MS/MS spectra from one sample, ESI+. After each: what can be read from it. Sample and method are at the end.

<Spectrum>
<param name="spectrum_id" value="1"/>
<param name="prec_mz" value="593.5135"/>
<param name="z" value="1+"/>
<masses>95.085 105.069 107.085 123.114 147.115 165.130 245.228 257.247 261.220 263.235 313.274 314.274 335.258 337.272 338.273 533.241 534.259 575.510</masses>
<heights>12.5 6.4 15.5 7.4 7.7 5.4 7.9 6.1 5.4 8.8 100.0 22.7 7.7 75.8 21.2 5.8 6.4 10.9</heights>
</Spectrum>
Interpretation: Ion C37H69O5+, likely [M+H]+ of C37H68O5; structure open. Likely class: Glycerolipids. (p = 0.94). RT 552 s.
Peak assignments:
- 337.272 C21H37O3+
- 335.258 C21H35O3+
- 313.274 C19H37O3+
- 263.235 C18H31O+
- 261.220 C18H29O+
- 257.247 C16H33O2+
- 245.228 C18H29+
- 107.085 C8H11+
- 105.069 C8H9+
- 95.085 C7H11+

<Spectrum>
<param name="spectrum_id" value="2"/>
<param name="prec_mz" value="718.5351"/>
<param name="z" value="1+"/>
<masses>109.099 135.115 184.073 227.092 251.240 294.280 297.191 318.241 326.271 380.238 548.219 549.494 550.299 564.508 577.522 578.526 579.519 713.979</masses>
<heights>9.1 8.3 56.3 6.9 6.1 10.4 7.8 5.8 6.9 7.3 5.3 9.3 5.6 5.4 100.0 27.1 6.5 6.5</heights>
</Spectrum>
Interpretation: The ion is C39H77NO8P+. Likely class: Glycerophospholipids. (p = 0.97). RT 389 s.
Peak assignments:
- 577.522 C37H69O4+
- 564.508 C32H71NO4P+
- 326.271 C19H36NO3+
- 318.241 C20H32NO2+
- 294.280 C19H36NO+
- 227.092 C11H15O5+
- 184.073 C5H15NO4P+

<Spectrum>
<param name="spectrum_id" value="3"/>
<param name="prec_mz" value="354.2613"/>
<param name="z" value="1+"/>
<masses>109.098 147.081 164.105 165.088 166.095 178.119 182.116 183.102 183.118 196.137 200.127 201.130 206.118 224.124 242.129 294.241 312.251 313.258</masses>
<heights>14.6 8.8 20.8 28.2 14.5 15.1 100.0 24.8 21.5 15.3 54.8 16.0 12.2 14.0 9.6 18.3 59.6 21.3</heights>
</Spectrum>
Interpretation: The ion is C20H36NO4+. (p = 1.00). RT 366 s.
Peak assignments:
- 312.251 C18H34NO3+ (loss of C2H2O)
- 294.241 C18H32NO2+ (loss of C2H4O2)
- 200.127 C10H18NO3+
- 183.102 C10H15O3+
- 182.116 C10H16NO2+
- 147.081 C10H11O+

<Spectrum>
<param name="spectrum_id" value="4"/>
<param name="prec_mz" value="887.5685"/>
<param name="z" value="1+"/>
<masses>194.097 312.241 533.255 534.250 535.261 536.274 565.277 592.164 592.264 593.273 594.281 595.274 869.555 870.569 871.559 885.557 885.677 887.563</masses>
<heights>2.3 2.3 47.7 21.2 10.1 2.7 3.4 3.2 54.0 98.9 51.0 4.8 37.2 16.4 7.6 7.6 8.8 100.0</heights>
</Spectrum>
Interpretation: Ion C55H75N4O6+, likely [M+H]+ of C55H74N4O6; structure open. Likely class: Tetrapyrroles and derivatives. (p = 0.96). RT 611 s.
Peak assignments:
- 887.563 precursor
- 869.555 C55H73N4O5+ (loss of H2O)
- 594.281 C37H40NO6+
- 593.273 C35H37N4O5+
- 592.264 C37H38NO6+
- 533.255 C33H33N4O3+

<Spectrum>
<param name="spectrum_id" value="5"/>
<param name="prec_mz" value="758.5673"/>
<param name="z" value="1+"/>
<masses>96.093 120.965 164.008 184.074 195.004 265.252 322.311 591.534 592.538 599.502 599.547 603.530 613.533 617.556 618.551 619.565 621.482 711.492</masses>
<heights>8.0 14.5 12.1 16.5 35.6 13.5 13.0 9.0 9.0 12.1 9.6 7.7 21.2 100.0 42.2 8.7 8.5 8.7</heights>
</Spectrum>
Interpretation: [M+H]+ of PE 37:2, C42H80NO8P (rule-based lipid annotation). RT 733 s.
Peak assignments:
- 619.565 C40H75O4+
- 613.533 C37H74O4P+
- 599.502 C39H67O4+
- 592.538 C34H75NO4P+
- 591.534 C38H71O4+
- 322.311 C21H40NO+
- 265.252 C18H33O+
- 195.004 C5H8O6P+

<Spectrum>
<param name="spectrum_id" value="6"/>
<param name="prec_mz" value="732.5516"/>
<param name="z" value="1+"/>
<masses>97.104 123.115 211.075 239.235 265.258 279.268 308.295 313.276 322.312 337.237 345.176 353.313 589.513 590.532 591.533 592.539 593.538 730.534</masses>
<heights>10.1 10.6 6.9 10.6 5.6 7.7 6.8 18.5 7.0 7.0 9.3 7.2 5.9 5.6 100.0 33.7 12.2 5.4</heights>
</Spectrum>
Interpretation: Fragments are those of a phosphatidylethanolamine. Mass fits PE 35:1, C40H78NO8P, as [M+H]+. RT 574 s.
Peak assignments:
- 591.533 C38H71O4+
- 337.237 C20H33O4+
- 322.312 C21H40NO+
- 308.295 C20H38NO+
- 279.268 C19H35O+
- 239.235 C16H31O+
- 211.075 C14H11O2+
- 123.115 C9H15+

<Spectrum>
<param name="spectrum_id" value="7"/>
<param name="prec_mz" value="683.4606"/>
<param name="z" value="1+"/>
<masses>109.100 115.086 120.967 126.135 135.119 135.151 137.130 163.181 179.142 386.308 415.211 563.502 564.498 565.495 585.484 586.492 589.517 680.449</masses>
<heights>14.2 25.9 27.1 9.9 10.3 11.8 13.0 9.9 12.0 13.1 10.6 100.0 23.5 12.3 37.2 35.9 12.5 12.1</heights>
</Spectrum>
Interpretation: Lipid PA 33:1 (C36H69O8P, [M+Na]+); chains and positions are not fixed. (p = 0.91). RT 730 s.
Peak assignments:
- 585.484 C36H66NaO4+ (loss of H3PO4)
- 563.502 C34H68NaO4+
- 120.967 C2H2O4P+
- 109.100 C8H13+

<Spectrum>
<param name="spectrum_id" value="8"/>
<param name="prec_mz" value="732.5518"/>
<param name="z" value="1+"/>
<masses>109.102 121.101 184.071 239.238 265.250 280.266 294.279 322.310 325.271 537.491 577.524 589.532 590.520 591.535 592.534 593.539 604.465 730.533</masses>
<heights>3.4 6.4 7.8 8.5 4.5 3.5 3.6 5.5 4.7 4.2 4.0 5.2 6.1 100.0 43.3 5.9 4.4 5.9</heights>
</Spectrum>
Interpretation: The ion is C40H79NO8P+. Likely class: Glycerophospholipids. (p = 1.00). RT 534 s.
Peak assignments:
- 604.465 C33H67NO6P+
- 591.535 C38H71O4+
- 589.532 C35H74O4P+
- 325.271 C20H37O3+
- 322.310 C21H40NO+
- 239.238 C16H31O+
- 121.101 C9H13+

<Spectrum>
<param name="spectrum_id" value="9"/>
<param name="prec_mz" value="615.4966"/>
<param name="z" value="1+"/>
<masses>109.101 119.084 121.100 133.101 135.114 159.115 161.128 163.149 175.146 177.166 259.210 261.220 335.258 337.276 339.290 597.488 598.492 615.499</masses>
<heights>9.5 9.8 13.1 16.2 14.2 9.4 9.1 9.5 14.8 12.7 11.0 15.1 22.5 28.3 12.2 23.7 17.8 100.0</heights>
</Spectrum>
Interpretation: Tentative composition C39H67O5+. RT 543 s.
Peak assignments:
- 615.499 precursor
- 597.488 C39H65O4+ (loss of H2O)
- 339.290 C21H39O3+
- 337.276 C21H37O3+
- 335.258 C21H35O3+
- 261.220 C18H29O+
- 163.149 C12H19+
- 159.115 C12H15+
- 133.101 C10H13+
- 121.100 C9H13+
- 109.101 C8H13+

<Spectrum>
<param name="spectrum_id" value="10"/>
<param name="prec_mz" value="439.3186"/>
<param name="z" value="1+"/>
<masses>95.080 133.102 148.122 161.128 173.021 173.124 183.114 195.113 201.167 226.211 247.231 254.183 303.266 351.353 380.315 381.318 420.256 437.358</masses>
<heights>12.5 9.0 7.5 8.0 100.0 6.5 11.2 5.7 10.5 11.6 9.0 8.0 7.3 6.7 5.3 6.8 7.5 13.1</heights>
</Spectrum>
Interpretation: The ion is C27H44NaO3+. This ion alone may not settle the call. (p = 0.92). RT 542 s.
Peak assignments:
- 173.021 C8H6NaO3+
- 133.102 C10H13+

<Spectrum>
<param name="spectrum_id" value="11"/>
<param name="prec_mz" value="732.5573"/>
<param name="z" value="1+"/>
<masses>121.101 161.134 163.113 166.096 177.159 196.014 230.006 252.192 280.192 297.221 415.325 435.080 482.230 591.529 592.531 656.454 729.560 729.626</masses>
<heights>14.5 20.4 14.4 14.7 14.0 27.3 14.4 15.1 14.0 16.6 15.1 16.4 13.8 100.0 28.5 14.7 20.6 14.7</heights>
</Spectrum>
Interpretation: Fragments are those of a phosphatidylethanolamine. Mass fits PE 35:1, C40H78NO8P, as [M+H]+. Only the total of carbons and double bonds is known. RT 608 s.
Peak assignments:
- 280.192 C16H26NO3+
- 230.006 C4H9NO8P+
- 196.014 C8H7NO3P+
- 163.113 C11H15O+
- 121.101 C9H13+

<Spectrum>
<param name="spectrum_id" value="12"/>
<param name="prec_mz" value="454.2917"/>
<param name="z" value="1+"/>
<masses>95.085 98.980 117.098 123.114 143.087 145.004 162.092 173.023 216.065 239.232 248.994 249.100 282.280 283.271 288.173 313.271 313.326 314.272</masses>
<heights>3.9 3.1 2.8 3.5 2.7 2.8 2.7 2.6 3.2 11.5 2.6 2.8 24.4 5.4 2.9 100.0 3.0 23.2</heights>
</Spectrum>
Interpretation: LPE 16:0, C21H44NO7P, [M+H]+; lysophosphatidylethanolamine by its class-specific fragments. RT 359 s.
Peak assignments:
- 282.280 C18H36NO+

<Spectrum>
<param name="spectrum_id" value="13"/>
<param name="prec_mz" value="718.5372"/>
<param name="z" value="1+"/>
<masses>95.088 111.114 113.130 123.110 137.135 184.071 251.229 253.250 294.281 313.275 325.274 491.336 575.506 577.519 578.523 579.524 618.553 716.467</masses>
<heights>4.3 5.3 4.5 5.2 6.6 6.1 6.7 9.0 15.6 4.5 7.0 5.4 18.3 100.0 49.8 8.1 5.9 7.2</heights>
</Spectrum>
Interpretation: The ion is C39H77NO8P+. Likely class: Glycerophospholipids. (p = 0.99). RT 514 s.
Peak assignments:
- 618.553 C36H77NO4P+ (loss of C3O4)
- 577.519 C37H69O4+
- 575.506 C37H67O4+
- 325.274 C20H37O3+
- 313.275 C19H37O3+
- 294.281 C19H36NO+

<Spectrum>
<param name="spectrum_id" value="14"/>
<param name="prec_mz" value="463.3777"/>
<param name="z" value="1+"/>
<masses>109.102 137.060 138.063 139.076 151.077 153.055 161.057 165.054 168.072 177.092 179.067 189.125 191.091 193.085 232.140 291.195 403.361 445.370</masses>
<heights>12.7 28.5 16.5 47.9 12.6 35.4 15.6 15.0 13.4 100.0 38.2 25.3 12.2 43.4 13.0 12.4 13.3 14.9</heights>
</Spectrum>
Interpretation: The ion is C29H51O4+. (p = 0.94). RT 541 s.
Chance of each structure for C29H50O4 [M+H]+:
- Alpha-Tocospiro A, CC(=O)C1(O)C(C)=C(C)C(=O)C12CCC(C)(CCCC(C)CCCC(C)CCCC(C)C)O2 0.20
- CC(=O)C12OC(C)(CCCC(C)CCCC(C)CCCC(C)C)CCC1(O)C(=O)C(C)=C2C 0.13
- CC1=C(C)C(=O)C2(CCC(C)(CCCC(C)CCCC(C)CCCC(C)C)O2)C(C)(O)C1=O 0.04
- something else 0.63
Peak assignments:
- 445.370 C29H49O3+ (loss of H2O)
- 291.195 C18H27O3+
- 193.085 C11H13O3+
- 177.092 C11H13O2+
- 165.054 C9H9O3+
- 153.055 C8H9O3+
- 139.076 C8H11O2+
- 137.060 C8H9O2+
- 109.102 C8H13+

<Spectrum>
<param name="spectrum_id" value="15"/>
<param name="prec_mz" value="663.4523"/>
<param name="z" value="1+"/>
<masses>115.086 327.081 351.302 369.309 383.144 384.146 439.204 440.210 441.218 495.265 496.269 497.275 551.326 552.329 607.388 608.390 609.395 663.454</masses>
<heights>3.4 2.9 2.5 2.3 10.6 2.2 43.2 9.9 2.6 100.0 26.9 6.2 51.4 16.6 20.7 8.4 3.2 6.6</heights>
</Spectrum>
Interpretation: [M+H]+ of Tris(2,4-di-tert-butylphenyl)phosphate (C42H63O4P); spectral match. CC(C)(C)c1ccc(OP(=O)(Oc2ccc(C(C)(C)C)cc2C(C)(C)C)Oc2ccc(C(C)(C)C)cc2C(C)(C)C)c(C(C)(C)C)c1. Compound class: Organic acids and derivatives / Organic phosphoric acids and derivatives. RT 621 s.
Peak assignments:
- 663.454 precursor
- 607.388 C38H56O4P+ (loss of C4H8)
- 551.326 C34H48O4P+
- 495.265 C30H40O4P+
- 439.204 C26H32O4P+

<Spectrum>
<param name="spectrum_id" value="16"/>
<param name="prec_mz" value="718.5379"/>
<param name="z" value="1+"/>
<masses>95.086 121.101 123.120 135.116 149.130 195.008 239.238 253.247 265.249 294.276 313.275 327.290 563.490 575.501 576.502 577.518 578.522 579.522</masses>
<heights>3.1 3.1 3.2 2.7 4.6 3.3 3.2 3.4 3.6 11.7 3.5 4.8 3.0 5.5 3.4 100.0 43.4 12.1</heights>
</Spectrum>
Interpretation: Fragments are those of a phosphatidylethanolamine. Mass fits PE 34:1, C39H76NO8P, as [M+H]+. RT 450 s.
Peak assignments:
- 577.518 C37H69O4+
- 575.501 C37H67O4+
- 327.290 C20H39O3+

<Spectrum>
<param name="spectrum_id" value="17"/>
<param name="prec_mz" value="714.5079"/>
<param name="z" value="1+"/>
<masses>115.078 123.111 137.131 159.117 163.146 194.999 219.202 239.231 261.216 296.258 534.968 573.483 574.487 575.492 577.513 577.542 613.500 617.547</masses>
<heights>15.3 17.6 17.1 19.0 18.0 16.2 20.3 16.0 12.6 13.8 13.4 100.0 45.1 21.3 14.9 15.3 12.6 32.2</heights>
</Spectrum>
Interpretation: phosphatidylethanolamine; PE 34:3; C39H72NO8P; [M+H]+. RT 581 s.
Peak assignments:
- 573.483 C37H65O4+
- 296.258 C18H34NO2+
- 159.117 C12H15+
- 137.131 C10H17+

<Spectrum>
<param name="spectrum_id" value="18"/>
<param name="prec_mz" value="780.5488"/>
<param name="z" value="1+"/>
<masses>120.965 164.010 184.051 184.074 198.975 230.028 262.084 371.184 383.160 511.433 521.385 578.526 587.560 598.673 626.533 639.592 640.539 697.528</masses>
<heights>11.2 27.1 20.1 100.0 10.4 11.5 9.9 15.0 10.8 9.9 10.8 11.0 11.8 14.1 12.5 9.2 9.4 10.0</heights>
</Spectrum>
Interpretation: phosphatidylcholine; PC 36:5; C44H78NO8P; [M+H]+. RT 688 s.
Peak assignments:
- 640.539 C38H75NO4P+
- 587.560 C36H75O5+
- 511.433 C31H59O5+
- 383.160 C19H28O6P+
- 184.074 C5H15NO4P+
- 164.010 C4H7NO4P+

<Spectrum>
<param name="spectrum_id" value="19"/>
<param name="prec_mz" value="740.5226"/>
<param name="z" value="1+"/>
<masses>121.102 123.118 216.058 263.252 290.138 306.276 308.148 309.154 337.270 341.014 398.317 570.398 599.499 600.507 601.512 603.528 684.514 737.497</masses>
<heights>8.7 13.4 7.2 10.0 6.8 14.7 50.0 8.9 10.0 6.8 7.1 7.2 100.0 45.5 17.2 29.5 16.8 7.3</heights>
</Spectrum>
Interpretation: [M+H]+ of PE 36:4, C41H74NO8P (rule-based lipid annotation). RT 564 s.
Peak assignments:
- 600.507 C35H71NO4P+
- 599.499 C39H67O4+
- 308.148 C16H22NO5+
- 121.102 C9H13+

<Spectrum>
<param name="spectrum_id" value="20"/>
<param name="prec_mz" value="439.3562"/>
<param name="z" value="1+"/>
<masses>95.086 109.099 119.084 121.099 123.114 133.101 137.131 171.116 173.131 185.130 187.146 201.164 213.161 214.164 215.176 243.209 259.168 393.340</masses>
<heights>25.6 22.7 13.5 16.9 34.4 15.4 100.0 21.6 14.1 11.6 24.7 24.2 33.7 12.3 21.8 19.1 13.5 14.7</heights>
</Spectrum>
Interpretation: The ion is C30H47O2+. (p = 1.00). RT 430 s.
Peak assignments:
- 259.168 C17H23O2+
- 243.209 C18H27+
- 201.164 C15H21+
- 171.116 C13H15+
- 137.131 C10H17+
- 133.101 C10H13+
- 119.084 C9H11+
- 95.086 C7H11+

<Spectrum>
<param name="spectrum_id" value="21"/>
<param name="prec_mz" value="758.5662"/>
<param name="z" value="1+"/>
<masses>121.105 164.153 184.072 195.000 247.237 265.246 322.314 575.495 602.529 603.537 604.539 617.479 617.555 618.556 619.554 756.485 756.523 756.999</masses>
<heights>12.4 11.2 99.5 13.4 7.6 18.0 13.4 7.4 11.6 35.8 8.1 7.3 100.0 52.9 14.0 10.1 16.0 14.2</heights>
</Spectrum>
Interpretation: The ion is C42H81NO8P+. Likely class: Glycerophospholipids. (p = 0.99). RT 537 s.
Peak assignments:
- 618.556 C36H77NO4P+
- 617.555 C40H73O4+
- 603.537 C39H71O4+
- 602.529 C35H73NO4P+
- 184.072 C5H15NO4P+

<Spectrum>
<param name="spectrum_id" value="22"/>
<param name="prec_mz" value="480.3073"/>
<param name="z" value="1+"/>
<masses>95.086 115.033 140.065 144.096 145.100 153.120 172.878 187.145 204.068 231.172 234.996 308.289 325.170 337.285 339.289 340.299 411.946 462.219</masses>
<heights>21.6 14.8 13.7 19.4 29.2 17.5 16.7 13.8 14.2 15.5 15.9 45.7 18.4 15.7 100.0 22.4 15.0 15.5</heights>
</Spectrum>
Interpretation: lysophosphatidylethanolamine; LPE 18:1; C23H46NO7P; [M+H]+. RT 368 s.
Peak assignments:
- 339.289 C21H39O3+
- 337.285 C18H42O3P+
- 231.172 C16H23O+
- 145.100 C11H13+
- 95.086 C7H11+

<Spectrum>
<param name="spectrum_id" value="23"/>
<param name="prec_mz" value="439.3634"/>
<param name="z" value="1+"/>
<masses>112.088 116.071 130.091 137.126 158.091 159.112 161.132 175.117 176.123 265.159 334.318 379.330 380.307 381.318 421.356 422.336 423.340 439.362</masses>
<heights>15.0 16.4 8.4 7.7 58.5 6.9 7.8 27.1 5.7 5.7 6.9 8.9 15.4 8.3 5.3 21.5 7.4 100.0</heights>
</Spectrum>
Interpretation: The ion is C24H47N4O3+. Likely class: Carboxylic acids and derivatives. (p = 0.98). RT 362 s.
Peak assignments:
- 439.362 precursor
- 422.336 C24H44N3O3+ (loss of NH3)
- 421.356 C24H45N4O2+ (loss of H2O)
- 379.330 C23H43N2O2+ (loss of CH4N2O)
- 161.132 C12H17+
- 159.112 C7H15N2O2+
- 158.091 C6H12N3O2+
- 116.071 C5H10NO2+
- 112.088 C5H10N3+

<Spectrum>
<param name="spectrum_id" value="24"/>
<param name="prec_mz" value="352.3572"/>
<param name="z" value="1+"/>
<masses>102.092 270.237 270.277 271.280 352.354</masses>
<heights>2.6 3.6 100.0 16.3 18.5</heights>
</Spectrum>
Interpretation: Ion C23H46NO+, likely [M+H]+ of C23H45NO; structure open. (p = 0.91). RT 514 s.
Chance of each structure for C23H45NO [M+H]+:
- N-cyclohexylheptadecanamide, CCCCCCCCCCCCCCCCC(=O)NC1CCCCC1 0.25
- CCCCCCCCCCCCCCCC(=O)N(C)C1CCCCC1 (in silico) 0.04
- something else 0.71
Peak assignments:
- 352.354 precursor
- 270.277 C17H36NO+ (loss of C6H10)

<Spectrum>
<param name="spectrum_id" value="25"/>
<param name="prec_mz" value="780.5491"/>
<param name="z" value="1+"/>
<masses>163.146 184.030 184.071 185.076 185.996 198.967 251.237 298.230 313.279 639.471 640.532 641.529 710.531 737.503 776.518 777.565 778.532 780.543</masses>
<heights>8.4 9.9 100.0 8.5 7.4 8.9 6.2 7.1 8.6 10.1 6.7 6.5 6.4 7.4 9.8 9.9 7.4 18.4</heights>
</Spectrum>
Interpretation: PC 36:5, C44H78NO8P, [M+H]+; phosphatidylcholine by its class-specific fragments. Only the total of carbons and double bonds is known. RT 637 s.
Peak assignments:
- 641.529 C38H74O5P+
- 639.471 C37H68O6P+
- 251.237 C17H31O+
- 185.996 C6H5NO4P+

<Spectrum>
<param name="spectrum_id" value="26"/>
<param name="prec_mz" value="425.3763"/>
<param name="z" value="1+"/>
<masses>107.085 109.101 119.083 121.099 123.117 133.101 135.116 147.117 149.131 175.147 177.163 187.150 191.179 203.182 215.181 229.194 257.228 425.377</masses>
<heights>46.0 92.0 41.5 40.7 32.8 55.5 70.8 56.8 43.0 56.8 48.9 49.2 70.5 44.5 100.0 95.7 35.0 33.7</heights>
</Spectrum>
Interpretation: The ion is C30H49O+. (p = 1.00). RT 460 s.
Peak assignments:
- 425.377 precursor
- 229.194 C17H25+
- 215.181 C16H23+
- 191.179 C14H23+
- 177.163 C13H21+
- 175.147 C13H19+
- 149.131 C11H17+
- 147.117 C11H15+
- 135.116 C10H15+
- 133.101 C10H13+
- 123.117 C9H15+
- 109.101 C8H13+
- 107.085 C8H11+

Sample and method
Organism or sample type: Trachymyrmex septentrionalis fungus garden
MS platform: maXis
Study design: Fungus garden extracts from Trachymyrmex septentrionalis ant colonies were profiled by LC-MS/MS to test an ion identity networking workflow. The design is observational across colonies, with methanol blanks and a standard mix.
Sample: extract: dichloromethane-methanol 2:1; material: fungus garden; latitude and longitude as deposited: 34.92 N, 79.35 W; method: reverse phase C18, ESI positive, maXis Q-TOF
Study: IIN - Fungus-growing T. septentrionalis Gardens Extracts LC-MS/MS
